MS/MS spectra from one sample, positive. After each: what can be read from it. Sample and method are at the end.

Scan(SpectrumId="S1", ParentMz=509.1921, PrecursorCharge="1+", ions=[(70.0650, 25, "C4H8N+"), (74.0599, 36, "C3H8NO+"), (84.0443, 61, "C4H6NO+"), (102.0548, 38, "C4H8NO2+"), (104.0527, 31, "C4H10NS+"), (120.0654, 86, "C4H10NO3+"), (122.0599, 21, "C7H8NO+"), (130.0497, 27, "C5H8NO3+"), (133.0318, 37, "C5H9O2S+"), (136.0756, 15, "C8H10NO+"), (140.0705, 24, "C7H10NO2+"), (150.0583, 100, "C5H12NO2S+"), (167.0819, 9, "C8H11N2O2+"), (168.0656, 33, "C8H10NO3+"), (170.0635, 8, "C8H12NOS+"), (173.0922, 21, "C7H13N2O3+"), (174.0953, 12, "C8H16NOS+"), (185.0922, 15, "C8H13N2O3+"), (186.0762, 59, "C8H12NO4+"), (213.0873, 12, "C9H13N2O4+"), (214.0710, 10, "C9H12NO5+"), (216.0689, 54, "C9H14NO3S+"), (223.0714, 26, "C10H11N2O4+"), (231.0978, 12, "C9H15N2O5+"), (241.0819, 52, "C10H13N2O5+"), (249.1081, 9, "C9H17N2O6+"), (278.1138, 18, "C13H16N3O4+"), (279.1001, 18), (296.1243, 75, "C13H18N3O5+"), (324.1188, 17, "C14H18N3O6+"), (342.1294, 43, "C14H20N3O7+"), (360.1395, 26, "C14H22N3O8+"), (372.1221, 17, "C15H22N3O6S+"), (390.1326, 36, "C15H24N3O7S+"), (491.1796, 31, "C19H31N4O9S+ loss of H2O"), (509.1908, 19, "C19H33N4O10S+ precursor")])
ID: C19H33N4O10S+; most likely C19H32N4O10S as [M+H]+. No structure assigned. Confidence 0.93. It comes off at 2.2 min.

Scan(SpectrumId="S2", ParentMz=375.1875, PrecursorCharge="1+", ions=[(69.0697, 11, "C5H9+"), (70.0285, 24, "C3H4NO+"), (70.0649, 23, "C4H8N+"), (72.0806, 39, "C4H10N+"), (84.0442, 82, "C4H6NO+"), (84.0806, 16, "C5H10N+"), (86.0962, 100, "C5H12N+"), (87.0551, 56, "C3H7N2O+"), (88.0391, 10, "C3H6NO2+"), (98.0236, 14, "C4H4NO2+"), (102.0548, 90, "C4H8NO2+"), (129.0659, 14, "C5H9N2O2+"), (132.1019, 28, "C6H14NO2+"), (134.0966, 11, "C9H12N+"), (136.0390, 18, "C7H6NO2+"), (139.0506, 11, "C6H7N2O2+"), (153.0658, 13, "C7H9N2O2+"), (157.0606, 37, "C6H9N2O3+"), (159.1128, 22, "C7H15N2O2+"), (171.0765, 23, "C7H11N2O3+"), (181.0608, 33, "C8H9N2O3+"), (185.0557, 26, "C7H9N2O4+"), (187.1080, 8, "C8H15N2O3+"), (189.1229, 8, "C8H17N2O3+"), (197.1285, 29, "C10H17N2O2+"), (198.0873, 14, "C8H12N3O3+"), (199.0716, 23, "C8H11N2O4+"), (203.1185, 7, "C12H15N2O+"), (209.0567, 10), (216.0985, 72, "C8H14N3O4+"), (226.0824, 42, "C9H12N3O4+"), (243.1347, 20, "C11H19N2O4+"), (244.0933, 22, "C9H14N3O5+"), (271.1287, 8, "C12H19N2O5+"), (277.1195, 16), (294.1459, 11)])
ID: C15H27N4O7+; most likely C15H26N4O7 as [M+H]+. No structure assigned. Confidence 0.96. It comes off at 2.2 min.
Candidates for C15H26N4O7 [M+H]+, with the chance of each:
Asn-Glu-Ile, CCC(C)C(NC(=O)C(CCC(=O)O)NC(=O)C(N)CC(N)=O)C(=O)O, p=9%
Asn-Glu-Leu, CC(C)CC(NC(=O)C(CCC(=O)O)NC(=O)C(N)CC(N)=O)C(=O)O, p=6%
none of these, p=85%

Scan(SpectrumId="S3", ParentMz=471.2931, PrecursorCharge="1+", ions=[(70.0648, 52, "C4H8N+"), (84.0804, 44, "C5H10N+"), (129.1020, 100, "C6H13N2O+"), (166.0975, 8, "C8H12N3O+"), (184.1079, 8, "C8H14N3O2+"), (191.0821, 5, "C10H11N2O2+"), (198.1231, 5, "C9H16N3O2+"), (208.1079, 9, "C10H14N3O2+"), (209.0921, 19, "C10H13N2O3+"), (213.1228, 6, "C10H17N2O3+"), (225.1346, 4, "C10H17N4O2+"), (226.1189, 23, "C10H16N3O3+"), (229.1549, 82, "C11H21N2O3+"), (243.1452, 24, "C10H19N4O3+"), (267.1341, 6, "C13H19N2O4+"), (309.1456, 8, "C15H21N2O5+"), (326.1718, 4, "C15H24N3O5+"), (343.1984, 10, "C15H27N4O5+"), (471.2924, 10, "C21H39N6O6+ precursor")])
ID: C21H39N6O6+; most likely C21H38N6O6 as [M+H]+. No structure assigned. Confidence 1.00. It comes off at 2.2 min.

Scan(SpectrumId="S4", ParentMz=256.1769, PrecursorCharge="1+", ions=[(60.0557, 5), (70.0650, 100, "C4H8N+"), (72.0806, 18, "C4H10N+"), (84.0805, 6, "C5H10N+"), (88.0757, 4, "C4H10NO+"), (98.0600, 12, "C5H8NO+"), (112.0871, 16, "C5H10N3+"), (115.0869, 7, "C5H11N2O+"), (124.1123, 14, "C8H14N+"), (140.0820, 6, "C6H10N3O+"), (157.1085, 25, "C6H13N4O+ loss of C5H9NO"), (169.1339, 18, "C9H17N2O+ loss of C2H5N3O"), (211.1563, 8), (228.1827, 16, "C10H22N5O+ loss of CO")])
ID: The ion is C11H22N5O2+. Another ion of the same compound would help confirm this. Confidence 0.94. It comes off at 2.2 min.

Scan(SpectrumId="S5", ParentMz=245.1497, PrecursorCharge="1+", ions=[(70.0649, 9, "C4H8N+"), (84.0806, 100, "C5H10N+"), (85.0840, 73), (86.0962, 4, "C5H12N+"), (129.1023, 5, "C6H13N2O+"), (130.1057, 4), (140.1071, 11, "C8H14NO+"), (141.1105, 23)])
ID: C11H21N2O4+; most likely C11H20N2O4 as [M+H]+. No structure assigned. Confidence 0.94. It comes off at 2.3 min.

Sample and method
Sample origin: Amycolatopsis japonicum
Mass spectrometer: Orbitrap ID-X
Study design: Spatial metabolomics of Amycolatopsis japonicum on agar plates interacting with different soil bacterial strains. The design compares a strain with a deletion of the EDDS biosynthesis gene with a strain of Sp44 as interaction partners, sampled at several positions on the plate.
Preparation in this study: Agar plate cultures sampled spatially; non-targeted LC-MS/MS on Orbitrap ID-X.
Sample metadata: setting: agar plate
Project: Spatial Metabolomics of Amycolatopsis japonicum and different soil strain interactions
